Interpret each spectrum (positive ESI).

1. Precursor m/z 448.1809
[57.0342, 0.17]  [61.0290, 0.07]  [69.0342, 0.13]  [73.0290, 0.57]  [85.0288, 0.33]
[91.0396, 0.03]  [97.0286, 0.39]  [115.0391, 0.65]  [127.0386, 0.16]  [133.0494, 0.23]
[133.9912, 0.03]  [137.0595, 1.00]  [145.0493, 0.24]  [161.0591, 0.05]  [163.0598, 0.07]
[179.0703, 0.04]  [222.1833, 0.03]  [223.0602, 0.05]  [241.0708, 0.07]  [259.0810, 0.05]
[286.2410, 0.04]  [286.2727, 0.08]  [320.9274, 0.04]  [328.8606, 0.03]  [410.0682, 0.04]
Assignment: C19H30NO11+; most likely C19H26O11 as [M+NH4]+. No structure assigned. Estimated probability 0.99. Retention time: 4.3 min.
Fragment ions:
m/z 259.0810 C11H15O7+
m/z 241.0708 C11H13O6+
m/z 223.0602 C11H11O5+
m/z 179.0703 C10H11O3+
m/z 163.0598 C6H11O5+
m/z 161.0591 C10H9O2+
m/z 145.0493 C6H9O4+
m/z 137.0595 C8H9O2+
m/z 133.0494 C5H9O4+
m/z 127.0386 C6H7O3+
m/z 115.0391 C5H7O3+
m/z 97.0286 C5H5O2+
m/z 85.0288 C4H5O2+
m/z 73.0290 C3H5O2+
m/z 69.0342 C4H5O+
m/z 61.0290 C2H5O2+
m/z 57.0342 C3H5O+

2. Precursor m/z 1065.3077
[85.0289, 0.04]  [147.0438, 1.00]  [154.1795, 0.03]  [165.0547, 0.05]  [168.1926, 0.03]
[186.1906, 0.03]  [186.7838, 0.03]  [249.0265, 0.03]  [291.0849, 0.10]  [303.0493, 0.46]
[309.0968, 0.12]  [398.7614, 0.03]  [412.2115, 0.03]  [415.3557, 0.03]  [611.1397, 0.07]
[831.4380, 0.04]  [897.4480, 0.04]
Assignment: C48H57O27+; most likely C48H56O27 as [M+H]+. No structure assigned. Class: Flavonoids. Estimated probability 0.94. Retention time: 4.3 min.
Fragment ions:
m/z 611.1397 C30H27O14+
m/z 309.0968 C15H17O7+
m/z 303.0493 C15H11O7+
m/z 165.0547 C9H9O3+
m/z 147.0438 C9H7O2+
m/z 85.0289 C4H5O2+

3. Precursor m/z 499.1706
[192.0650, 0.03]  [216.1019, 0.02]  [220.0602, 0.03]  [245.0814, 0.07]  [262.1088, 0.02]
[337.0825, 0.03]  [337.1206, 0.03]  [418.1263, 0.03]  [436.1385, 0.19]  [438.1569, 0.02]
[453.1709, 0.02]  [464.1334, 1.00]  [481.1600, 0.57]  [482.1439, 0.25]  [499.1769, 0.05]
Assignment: Ion formula C25H27N2O9+; adduct and structure open. Estimated probability 0.95. Retention time: 4.3 min.
Candidates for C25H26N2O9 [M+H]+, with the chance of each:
CC(=O)c1cc(C(C)=O)c2c(c1O)C(O)=C1C(=O)C3(O)C(O)=C(C(N)=O)C(=O)C(N(C)C)C3CC1C2: 7%
NC(=O)C1=C(O)C2(O)C(=O)C3=C(O)c4c(O)ccc(C(=O)CN5CCOCC5)c4CC3CC2CC1=O: 4%
COC(=O)C#Cc1cc(N(C)C)c2c(c1O)C(O)=C1C(=O)C3(O)C(=O)C(C(N)=O)C(O)CC3CC1C2: 3%
none of these: 86%
Fragment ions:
m/z 482.1439 C25H24NO9+ loss of NH3
m/z 481.1600 C25H25N2O8+ loss of H2O
m/z 464.1334 C25H22NO8+ loss of H2O + NH3
m/z 436.1385 C24H22NO7+ loss of CH5NO2
m/z 245.0814 C14H13O4+

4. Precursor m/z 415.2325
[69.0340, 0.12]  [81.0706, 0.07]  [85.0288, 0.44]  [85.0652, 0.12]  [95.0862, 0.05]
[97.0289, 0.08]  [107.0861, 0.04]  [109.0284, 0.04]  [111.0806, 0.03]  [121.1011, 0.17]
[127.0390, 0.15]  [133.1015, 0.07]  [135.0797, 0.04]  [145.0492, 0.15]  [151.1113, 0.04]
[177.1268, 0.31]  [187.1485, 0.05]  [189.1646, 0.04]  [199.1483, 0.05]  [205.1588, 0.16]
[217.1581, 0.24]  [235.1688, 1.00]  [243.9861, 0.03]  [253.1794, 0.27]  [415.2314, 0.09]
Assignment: C21H35O8+; most likely C21H34O8 as [M+H]+. No structure assigned. Estimated probability 0.93. Retention time: 4.3 min.
Fragment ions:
m/z 415.2314 C21H35O8+ precursor
m/z 253.1794 C15H25O3+
m/z 235.1688 C15H23O2+
m/z 217.1581 C15H21O+
m/z 205.1588 C14H21O+
m/z 199.1483 C15H19+
m/z 189.1646 C14H21+
m/z 187.1485 C14H19+
m/z 177.1268 C12H17O+
m/z 145.0492 C6H9O4+
m/z 135.0797 C9H11O+
m/z 133.1015 C10H13+
m/z 127.0390 C6H7O3+
m/z 121.1011 C9H13+
m/z 107.0861 C8H11+
m/z 97.0289 C5H5O2+
m/z 95.0862 C7H11+
m/z 85.0652 C5H9O+
m/z 85.0288 C4H5O2+
m/z 81.0706 C6H9+
m/z 69.0340 C4H5O+

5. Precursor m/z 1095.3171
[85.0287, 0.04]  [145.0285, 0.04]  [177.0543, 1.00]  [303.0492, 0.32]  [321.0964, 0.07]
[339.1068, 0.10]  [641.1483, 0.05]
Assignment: C49H59O28+; most likely C49H58O28 as [M+H]+. No structure assigned. Estimated probability 0.96. Retention time: 4.4 min.
Fragment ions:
m/z 641.1483 C31H29O15+
m/z 339.1068 C16H19O8+
m/z 321.0964 C16H17O7+
m/z 303.0492 C15H11O7+
m/z 177.0543 C10H9O3+
m/z 145.0285 C9H5O2+
m/z 85.0287 C4H5O2+

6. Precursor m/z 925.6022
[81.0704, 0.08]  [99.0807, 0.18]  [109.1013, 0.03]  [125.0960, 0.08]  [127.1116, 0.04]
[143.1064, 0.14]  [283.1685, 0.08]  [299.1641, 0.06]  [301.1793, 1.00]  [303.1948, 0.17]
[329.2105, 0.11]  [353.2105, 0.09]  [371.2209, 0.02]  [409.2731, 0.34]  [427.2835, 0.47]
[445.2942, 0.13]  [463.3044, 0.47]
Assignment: Ion formula C54H85O12+; adduct and structure open. Estimated probability 0.98. Retention time: 4.4 min.
Candidates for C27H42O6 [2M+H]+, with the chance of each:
CC(C)(O)CCC(O)C(C)(O)C1CCC2C3=CC(=O)C4CC(O)C(O)CC4(C)C3=CCC21C: 19%
shidasterone, CC1(C)CCC(C(C)(O)C2CCC3(O)C4=CC(=O)C5CC(O)C(O)CC5(C)C4CCC23C)O1: 9%
CC(C)(O)CCC(O)C(C)(O)C1CCC2(O)C3=CC(=O)C4CC=C(O)CC4(C)C3CCC12C: 7%
none of these: 65%
Fragment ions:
m/z 463.3044 C27H43O6+
m/z 445.2942 C27H41O5+
m/z 427.2835 C27H39O4+
m/z 409.2731 C27H37O3+
m/z 353.2105 C23H29O3+
m/z 329.2105 C21H29O3+
m/z 303.1948 C19H27O3+
m/z 301.1793 C19H25O3+
m/z 299.1641 C19H23O3+
m/z 283.1685 C19H23O2+
m/z 143.1064 C8H15O2+
m/z 125.0960 C8H13O+
m/z 99.0807 C6H11O+
m/z 81.0704 C6H9+

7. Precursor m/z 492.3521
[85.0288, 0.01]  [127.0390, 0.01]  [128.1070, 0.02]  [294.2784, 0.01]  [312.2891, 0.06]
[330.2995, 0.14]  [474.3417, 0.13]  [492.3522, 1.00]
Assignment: C25H50NO8+; most likely C25H49NO8 as [M+H]+. No structure assigned. Estimated probability 0.87. Retention time: 4.4 min.
Fragment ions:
m/z 492.3522 C25H50NO8+ precursor
m/z 474.3417 C25H48NO7+ loss of H2O
m/z 330.2995 C19H40NO3+
m/z 312.2891 C19H38NO2+
m/z 294.2784 C19H36NO+
m/z 128.1070 C7H14NO+
m/z 127.0390 C6H7O3+
m/z 85.0288 C4H5O2+

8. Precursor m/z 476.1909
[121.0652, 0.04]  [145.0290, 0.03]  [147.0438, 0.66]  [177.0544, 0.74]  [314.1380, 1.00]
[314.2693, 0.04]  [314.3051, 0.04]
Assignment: C24H30NO9+; most likely C24H29NO9 as [M+H]+. No structure assigned. Estimated probability 0.99. Retention time: 4.5 min.
Candidates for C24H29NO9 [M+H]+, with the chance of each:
COc1cc(C=CC(=O)NCCc2ccc(O)cc2)ccc1OC1OC(CO)C(O)C(O)C1O: 48%
N-feruloyl tyramine-4-O-glucoside, COc1cc(C=CC(=O)NCCc2ccc(OC3OC(CO)C(O)C(O)C3O)cc2)ccc1O: 9%
none of these: 43%
Fragment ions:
m/z 314.1380 C18H20NO4+
m/z 177.0544 C10H9O3+
m/z 147.0438 C9H7O2+

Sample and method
Sample origin: Zamioculcas zamiifolia
Mass spectrometer: Orbitrap Fusion
Material: stem
Setting: botanical garden, adult live plants
Study: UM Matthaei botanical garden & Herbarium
